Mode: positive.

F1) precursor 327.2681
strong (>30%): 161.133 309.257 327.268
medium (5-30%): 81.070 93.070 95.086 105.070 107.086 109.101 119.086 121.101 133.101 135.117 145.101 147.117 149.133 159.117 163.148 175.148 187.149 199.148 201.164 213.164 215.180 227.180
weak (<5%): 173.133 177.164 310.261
The ion is C23H35O+. Likely class: Steroids and steroid derivatives. Estimated probability 1.00. RT = 5.2 min.
Peak formulas, by exact mass: 327.268 C23H35O+ (precursor) | 309.257 C23H33+ | 227.180 C17H23+ | 215.180 C16H23+ | 213.164 C16H21+ | 201.164 C15H21+ | 199.148 C15H19+ | 187.149 C14H19+ | 177.164 C13H21+ | 175.148 C13H19+ | 173.133 C13H17+ | 163.148 C12H19+ | 161.133 C12H17+ | 159.117 C12H15+ | 149.133 C11H17+ | 147.117 C11H15+ | 145.101 C11H13+ | 135.117 C10H15+ | 133.101 C10H13+ | 121.101 C9H13+ | 119.086 C9H11+ | 109.101 C8H13+ | 107.086 C8H11+ | 105.070 C8H9+ | 95.086 C7H11+ | 93.070 C7H9+ | 81.070 C6H9+
Ranked candidates for C23H34O [M+H]+: C=C1C=CCC23CCC4C(CCC5CC(O)CCC54C)C2CCC13 7% | C#CC(C)C1CCC2C3CC=C4CC(O)CCC4(C)C3CCC12C 6% | CC1CC(O)CC2CCC3=C4CCC5CCCCC5C4=CCC3C12 3% | none of these 84%

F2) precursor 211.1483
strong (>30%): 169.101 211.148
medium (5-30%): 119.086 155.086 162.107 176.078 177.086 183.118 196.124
The ion is C16H19+. May be an in-source fragment. Estimated probability 0.94. RT = 5.4 min.
Peak formulas, by exact mass: 211.148 C16H19+ (precursor) | 196.124 C15H16+• | 183.118 C14H15+ | 169.101 C13H13+ | 155.086 C12H11+ | 119.086 C9H11+

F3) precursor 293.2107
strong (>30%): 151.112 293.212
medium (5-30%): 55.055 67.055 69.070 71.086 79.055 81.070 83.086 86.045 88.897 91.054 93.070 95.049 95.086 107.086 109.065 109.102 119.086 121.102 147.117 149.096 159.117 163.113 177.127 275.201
The ion is C18H29O3+. Estimated probability 1.00. RT = 5.2 min.
Peak formulas, by exact mass: 293.212 C18H29O3+ (precursor) | 275.201 C18H27O2+ | 177.127 C12H17O+ | 163.113 C11H15O+ | 159.117 C12H15+ | 151.112 C10H15O+ | 149.096 C10H13O+ | 147.117 C11H15+ | 121.102 C9H13+ | 119.086 C9H11+ | 109.102 C8H13+ | 109.065 C7H9O+ | 107.086 C8H11+ | 95.086 C7H11+ | 95.049 C6H7O+ | 93.070 C7H9+ | 91.054 C7H7+ | 83.086 C6H11+ | 81.070 C6H9+ | 79.055 C6H7+ | 71.086 C5H11+ | 69.070 C5H9+ | 67.055 C5H7+ | 55.055 C4H7+

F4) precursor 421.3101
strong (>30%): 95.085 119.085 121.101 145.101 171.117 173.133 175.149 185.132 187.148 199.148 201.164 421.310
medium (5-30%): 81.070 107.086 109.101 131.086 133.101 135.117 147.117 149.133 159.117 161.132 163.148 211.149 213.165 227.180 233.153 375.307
The ion is C29H41O2+. Estimated probability 1.00. RT = 5.3 min.
Peak formulas, by exact mass: 421.310 C29H41O2+ (precursor) | 233.153 C15H21O2+ | 227.180 C17H23+ | 213.165 C16H21+ | 211.149 C16H19+ | 201.164 C15H21+ | 199.148 C15H19+ | 187.148 C14H19+ | 185.132 C14H17+ | 175.149 C13H19+ | 173.133 C13H17+ | 171.117 C13H15+ | 163.148 C12H19+ | 161.132 C12H17+ | 159.117 C12H15+ | 149.133 C11H17+ | 147.117 C11H15+ | 145.101 C11H13+ | 135.117 C10H15+ | 133.101 C10H13+ | 131.086 C10H11+ | 121.101 C9H13+ | 119.085 C9H11+ | 109.101 C8H13+ | 107.086 C8H11+ | 95.085 C7H11+ | 81.070 C6H9+

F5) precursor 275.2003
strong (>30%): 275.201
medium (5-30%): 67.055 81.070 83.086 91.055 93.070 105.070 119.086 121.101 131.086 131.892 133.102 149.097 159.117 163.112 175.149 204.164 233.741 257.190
The ion is C18H27O2+. Likely class: Fatty Acyls. Estimated probability 1.00. RT = 5.2 min.
Peak formulas, by exact mass: 275.201 C18H27O2+ (precursor) | 257.190 C18H25O+ | 175.149 C13H19+ | 163.112 C11H15O+ | 159.117 C12H15+ | 149.097 C10H13O+ | 133.102 C10H13+ | 131.086 C10H11+ | 121.101 C9H13+ | 119.086 C9H11+ | 105.070 C8H9+ | 93.070 C7H9+ | 91.055 C7H7+ | 83.086 C6H11+ | 81.070 C6H9+ | 67.055 C5H7+

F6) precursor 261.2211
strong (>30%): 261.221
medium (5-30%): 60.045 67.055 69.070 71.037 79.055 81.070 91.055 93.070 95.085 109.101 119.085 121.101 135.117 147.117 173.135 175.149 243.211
The ion is C18H29O+. Likely class: Fatty Acyls. Estimated probability 1.00. RT = 5.0 min.
Peak formulas, by exact mass: 261.221 C18H29O+ (precursor) | 243.211 C18H27+ | 147.117 C11H15+ | 135.117 C10H15+ | 121.101 C9H13+ | 119.085 C9H11+ | 109.101 C8H13+ | 95.085 C7H11+ | 93.070 C7H9+ | 91.055 C7H7+ | 81.070 C6H9+ | 79.055 C6H7+ | 69.070 C5H9+ | 67.055 C5H7+

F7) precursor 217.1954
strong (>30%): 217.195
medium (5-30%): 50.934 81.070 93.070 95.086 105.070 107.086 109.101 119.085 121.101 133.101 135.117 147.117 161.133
The ion is C16H25+. Estimated probability 1.00. RT = 5.3 min.
Peak formulas, by exact mass: 217.195 C16H25+ (precursor) | 161.133 C12H17+ | 147.117 C11H15+ | 135.117 C10H15+ | 133.101 C10H13+ | 121.101 C9H13+ | 119.085 C9H11+ | 109.101 C8H13+ | 107.086 C8H11+ | 105.070 C8H9+ | 95.086 C7H11+ | 93.070 C7H9+ | 81.070 C6H9+

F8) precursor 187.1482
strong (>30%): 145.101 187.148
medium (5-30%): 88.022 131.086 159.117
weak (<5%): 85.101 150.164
The ion is C14H19+. Estimated probability 1.00. RT = 5.0 min.
Peak formulas, by exact mass: 187.148 C14H19+ (precursor) | 159.117 C12H15+ | 145.101 C11H13+ | 131.086 C10H11+ | 85.101 C6H13+

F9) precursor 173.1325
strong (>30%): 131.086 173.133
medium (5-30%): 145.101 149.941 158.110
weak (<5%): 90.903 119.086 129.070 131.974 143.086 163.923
The ion is C13H17+. Estimated probability 0.99. RT = 5.0 min.
Peak formulas, by exact mass: 173.133 C13H17+ (precursor) | 158.110 C12H14+• | 145.101 C11H13+ | 143.086 C11H11+ | 131.086 C10H11+ | 129.070 C10H9+ | 119.086 C9H11+
Ranked candidates for C13H18O [M+H-H2O]+: 4,6,7-trimethyl-1,2,3,4-tetrahydronaphthalen-1-ol, Cc1cc2c(cc1C)C(O)CCC2C 10% | 2,2,4,7-tetramethyl-1,3-dihydroinden-1-ol, Cc1ccc(C)c2c1CC(C)(C)C2O 4% | none of these 86%

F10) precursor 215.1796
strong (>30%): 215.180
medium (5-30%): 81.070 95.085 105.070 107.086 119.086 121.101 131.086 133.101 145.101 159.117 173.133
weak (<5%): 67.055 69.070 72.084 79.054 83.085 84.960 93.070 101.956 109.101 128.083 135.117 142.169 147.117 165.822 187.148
The ion is C16H23+. Estimated probability 1.00. RT = 5.1 min.
Peak formulas, by exact mass: 215.180 C16H23+ (precursor) | 187.148 C14H19+ | 173.133 C13H17+ | 159.117 C12H15+ | 147.117 C11H15+ | 145.101 C11H13+ | 135.117 C10H15+ | 133.101 C10H13+ | 131.086 C10H11+ | 121.101 C9H13+ | 119.086 C9H11+ | 109.101 C8H13+ | 107.086 C8H11+ | 105.070 C8H9+ | 95.085 C7H11+ | 93.070 C7H9+ | 83.085 C6H11+ | 81.070 C6H9+ | 79.054 C6H7+ | 69.070 C5H9+ | 67.055 C5H7+

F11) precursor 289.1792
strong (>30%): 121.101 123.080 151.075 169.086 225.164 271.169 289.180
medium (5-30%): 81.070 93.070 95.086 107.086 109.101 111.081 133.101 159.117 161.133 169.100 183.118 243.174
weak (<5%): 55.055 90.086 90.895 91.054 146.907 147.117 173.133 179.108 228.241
The ion is C18H25O3+. Estimated probability 0.99. RT = 5.4 min.
Peak formulas, by exact mass: 289.180 C18H25O3+ (precursor) | 271.169 C18H23O2+ | 243.174 C17H23O+ | 225.164 C17H21+ | 183.118 C14H15+ | 179.108 C11H15O2+ | 173.133 C13H17+ | 169.100 C13H13+ | 169.086 C9H13O3+ | 161.133 C12H17+ | 159.117 C12H15+ | 151.075 C9H11O2+ | 147.117 C11H15+ | 133.101 C10H13+ | 123.080 C8H11O+ | 121.101 C9H13+ | 111.081 C7H11O+ | 109.101 C8H13+ | 107.086 C8H11+ | 95.086 C7H11+ | 93.070 C7H9+ | 81.070 C6H9+

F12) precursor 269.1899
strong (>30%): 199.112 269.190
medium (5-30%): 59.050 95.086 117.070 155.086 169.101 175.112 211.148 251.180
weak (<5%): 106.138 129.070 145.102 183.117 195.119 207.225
The ion is C19H25O+. Likely class: Prenol lipids. Estimated probability 0.99. RT = 5.1 min.
Peak formulas, by exact mass: 269.190 C19H25O+ (precursor) | 251.180 C19H23+ | 211.148 C16H19+ | 199.112 C14H15O+ | 183.117 C14H15+ | 175.112 C12H15O+ | 169.101 C13H13+ | 155.086 C12H11+ | 145.102 C11H13+ | 129.070 C10H9+ | 117.070 C9H9+ | 95.086 C7H11+ | 59.050 C3H7O+

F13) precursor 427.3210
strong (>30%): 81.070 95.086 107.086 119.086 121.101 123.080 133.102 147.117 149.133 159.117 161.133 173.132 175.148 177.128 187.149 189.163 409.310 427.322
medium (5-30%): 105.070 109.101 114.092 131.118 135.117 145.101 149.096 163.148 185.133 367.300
The ion is C28H43O3+. Estimated probability 1.00. RT = 5.0 min.
Peak formulas, by exact mass: 427.322 C28H43O3+ (precursor) | 409.310 C28H41O2+ | 367.300 C26H39O+ | 189.163 C14H21+ | 187.149 C14H19+ | 185.133 C14H17+ | 177.128 C12H17O+ | 175.148 C13H19+ | 173.132 C13H17+ | 163.148 C12H19+ | 161.133 C12H17+ | 159.117 C12H15+ | 149.133 C11H17+ | 149.096 C10H13O+ | 147.117 C11H15+ | 145.101 C11H13+ | 135.117 C10H15+ | 133.102 C10H13+ | 123.080 C8H11O+ | 121.101 C9H13+ | 119.086 C9H11+ | 109.101 C8H13+ | 107.086 C8H11+ | 105.070 C8H9+ | 95.086 C7H11+ | 81.070 C6H9+

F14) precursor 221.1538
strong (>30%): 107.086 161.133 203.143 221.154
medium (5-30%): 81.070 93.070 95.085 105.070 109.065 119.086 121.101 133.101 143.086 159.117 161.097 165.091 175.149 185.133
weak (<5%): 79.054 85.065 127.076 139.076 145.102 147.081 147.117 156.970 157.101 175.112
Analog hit: Walleminone | C=C1CC(O)C(O)C(C)C(=O)CC2C1CC2(C)C | [M+H-H2O]+ | delta -14.0157 | -CH2. That gives C14H21O2+. Treat the relationship as a lead only. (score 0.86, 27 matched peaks). RT = 5.1 min.
Peak formulas, by exact mass: 221.154 C14H21O2+ (precursor) | 203.143 C14H19O+ | 185.133 C14H17+ | 175.149 C13H19+ | 175.112 C12H15O+ | 165.091 C10H13O2+ | 161.133 C12H17+ | 161.097 C11H13O+ | 159.117 C12H15+ | 157.101 C12H13+ | 147.117 C11H15+ | 147.081 C10H11O+ | 145.102 C11H13+ | 143.086 C11H11+ | 133.101 C10H13+ | 127.076 C7H11O2+ | 121.101 C9H13+ | 119.086 C9H11+ | 109.065 C7H9O+ | 107.086 C8H11+ | 105.070 C8H9+ | 95.085 C7H11+ | 93.070 C7H9+ | 81.070 C6H9+ | 79.054 C6H7+

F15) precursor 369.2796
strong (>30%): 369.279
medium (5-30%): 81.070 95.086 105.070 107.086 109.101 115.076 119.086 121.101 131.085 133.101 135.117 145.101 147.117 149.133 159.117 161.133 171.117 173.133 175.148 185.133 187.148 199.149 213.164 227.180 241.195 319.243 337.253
The ion is C25H37O2+. Likely class: Steroids and steroid derivatives. Estimated probability 1.00. RT = 5.3 min.
Peak formulas, by exact mass: 369.279 C25H37O2+ (precursor) | 337.253 C24H33O+ | 319.243 C24H31+ | 241.195 C18H25+ | 227.180 C17H23+ | 213.164 C16H21+ | 199.149 C15H19+ | 187.148 C14H19+ | 185.133 C14H17+ | 175.148 C13H19+ | 173.133 C13H17+ | 171.117 C13H15+ | 161.133 C12H17+ | 159.117 C12H15+ | 149.133 C11H17+ | 147.117 C11H15+ | 145.101 C11H13+ | 135.117 C10H15+ | 133.101 C10H13+ | 131.085 C10H11+ | 121.101 C9H13+ | 119.086 C9H11+ | 115.076 C6H11O2+ | 109.101 C8H13+ | 107.086 C8H11+ | 105.070 C8H9+ | 95.086 C7H11+ | 81.070 C6H9+

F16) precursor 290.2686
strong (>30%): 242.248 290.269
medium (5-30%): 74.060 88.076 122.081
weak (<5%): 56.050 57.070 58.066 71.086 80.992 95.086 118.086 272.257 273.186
Ion C16H36NO3+, likely [M+H]+ of C16H35NO3; structure open. Likely class: Organonitrogen compounds. Estimated probability 0.89. RT = 5.1 min.
Peak formulas, by exact mass: 290.269 C16H36NO3+ (precursor) | 242.248 C15H32NO+ | 122.081 C4H12NO3+ | 118.086 C5H12NO2+ | 88.076 C4H10NO+ | 74.060 C3H8NO+ | 58.066 C3H8N+ | 57.070 C4H9+ | 56.050 C3H6N+
Ranked candidates for C16H35NO3 [M+H]+: N,N-bis(2-hydroxyethyl)dodecan-1-amine oxide, CCCCCCCCCCCC[N+]([O-])(CCO)CCO 49% | none of these 51%

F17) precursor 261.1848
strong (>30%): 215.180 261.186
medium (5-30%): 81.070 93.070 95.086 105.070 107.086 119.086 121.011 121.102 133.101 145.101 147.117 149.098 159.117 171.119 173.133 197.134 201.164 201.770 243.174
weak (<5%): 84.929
The ion is C17H25O2+. Estimated probability 1.00. RT = 5.1 min.
Peak formulas, by exact mass: 261.186 C17H25O2+ (precursor) | 215.180 C16H23+ | 201.164 C15H21+ | 173.133 C13H17+ | 159.117 C12H15+ | 147.117 C11H15+ | 145.101 C11H13+ | 133.101 C10H13+ | 121.102 C9H13+ | 119.086 C9H11+ | 107.086 C8H11+ | 105.070 C8H9+ | 95.086 C7H11+ | 93.070 C7H9+ | 81.070 C6H9+

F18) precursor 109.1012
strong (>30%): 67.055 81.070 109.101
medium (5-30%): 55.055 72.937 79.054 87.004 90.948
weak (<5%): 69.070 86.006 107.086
The ion is C8H13+. May be an in-source fragment. Estimated probability 1.00. RT = 5.3 min.
Peak formulas, by exact mass: 109.101 C8H13+ (precursor) | 81.070 C6H9+ | 79.054 C6H7+ | 69.070 C5H9+ | 67.055 C5H7+ | 55.055 C4H7+

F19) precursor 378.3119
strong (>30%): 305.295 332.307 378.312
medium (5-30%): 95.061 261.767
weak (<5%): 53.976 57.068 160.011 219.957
The ion is C22H40N3O2+. Likely class: Carboxylic acids and derivatives. Estimated probability 0.94. RT = 5.3 min.
Peak formulas, by exact mass: 378.312 C22H40N3O2+ (precursor) | 332.307 C21H38N3+ | 305.295 C20H37N2+ | 95.061 C5H7N2+
Ranked candidates for C22H39N3O2 [M+H]+: CCCCCCC=CCCCCCCCCNC(Cc1cnc[nH]1)C(=O)O (in silico) 8% | CCCCCCCCCCCCCCCC1NC(C(=O)O)Cc2[nH]cnc21 (in silico) 7% | none of these 85%

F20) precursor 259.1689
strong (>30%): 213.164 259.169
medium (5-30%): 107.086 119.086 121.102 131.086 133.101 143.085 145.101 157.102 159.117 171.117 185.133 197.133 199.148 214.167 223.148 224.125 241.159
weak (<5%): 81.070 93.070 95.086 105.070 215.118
The ion is C17H23O2+. Estimated probability 1.00. RT = 5.4 min.
Peak formulas, by exact mass: 259.169 C17H23O2+ (precursor) | 241.159 C17H21O+ | 223.148 C17H19+ | 213.164 C16H21+ | 199.148 C15H19+ | 197.133 C15H17+ | 185.133 C14H17+ | 171.117 C13H15+ | 159.117 C12H15+ | 157.102 C12H13+ | 145.101 C11H13+ | 143.085 C11H11+ | 133.101 C10H13+ | 131.086 C10H11+ | 121.102 C9H13+ | 119.086 C9H11+ | 107.086 C8H11+ | 95.086 C7H11+
Ranked candidates for C17H22O2 [M+H]+: C=C1CCC2C(OC(=O)C23CC3C)C2C(=C)CCC12 10% | none of these 90%

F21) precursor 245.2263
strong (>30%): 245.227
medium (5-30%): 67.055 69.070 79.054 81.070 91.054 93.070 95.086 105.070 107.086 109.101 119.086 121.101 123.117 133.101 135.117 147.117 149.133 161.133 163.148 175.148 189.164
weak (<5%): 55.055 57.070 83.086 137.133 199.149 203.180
The ion is C18H29+. Estimated probability 1.00. RT = 5.1 min.
Peak formulas, by exact mass: 245.227 C18H29+ (precursor) | 203.180 C15H23+ | 189.164 C14H21+ | 175.148 C13H19+ | 163.148 C12H19+ | 161.133 C12H17+ | 149.133 C11H17+ | 147.117 C11H15+ | 137.133 C10H17+ | 135.117 C10H15+ | 133.101 C10H13+ | 123.117 C9H15+ | 121.101 C9H13+ | 119.086 C9H11+ | 109.101 C8H13+ | 107.086 C8H11+ | 105.070 C8H9+ | 95.086 C7H11+ | 93.070 C7H9+ | 91.054 C7H7+ | 83.086 C6H11+ | 81.070 C6H9+ | 79.054 C6H7+ | 69.070 C5H9+ | 67.055 C5H7+ | 57.070 C4H9+ | 55.055 C4H7+

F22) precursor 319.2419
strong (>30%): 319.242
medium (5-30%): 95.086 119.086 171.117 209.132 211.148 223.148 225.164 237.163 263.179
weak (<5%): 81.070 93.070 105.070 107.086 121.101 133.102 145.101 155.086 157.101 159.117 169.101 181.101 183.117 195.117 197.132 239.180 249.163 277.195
The ion is C24H31+. Estimated probability 0.90. RT = 5.4 min.
Peak formulas, by exact mass: 319.242 C24H31+ (precursor) | 277.195 C21H25+ | 263.179 C20H23+ | 249.163 C19H21+ | 239.180 C18H23+ | 237.163 C18H21+ | 225.164 C17H21+ | 223.148 C17H19+ | 211.148 C16H19+ | 209.132 C16H17+ | 197.132 C15H17+ | 195.117 C15H15+ | 183.117 C14H15+ | 181.101 C14H13+ | 171.117 C13H15+ | 169.101 C13H13+ | 159.117 C12H15+ | 157.101 C12H13+ | 155.086 C12H11+ | 145.101 C11H13+ | 133.102 C10H13+ | 121.101 C9H13+ | 119.086 C9H11+ | 107.086 C8H11+ | 105.070 C8H9+ | 95.086 C7H11+ | 93.070 C7H9+ | 81.070 C6H9+

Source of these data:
Species: Mus musculus
MS platform: Q Exactive
Preparation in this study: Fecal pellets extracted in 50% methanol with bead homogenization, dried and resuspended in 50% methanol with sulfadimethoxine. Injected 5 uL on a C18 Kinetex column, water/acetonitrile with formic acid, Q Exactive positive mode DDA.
Time: day 62
Strain: C57BL/6N
Treatment: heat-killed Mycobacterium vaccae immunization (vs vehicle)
Social defeat: SD
Latitude and longitude as deposited: 40.10 N, 107.25 W
Method: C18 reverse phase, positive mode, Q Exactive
Setting: normal light:dark cycle
Material: feces
Study: ONR Primary - Stool
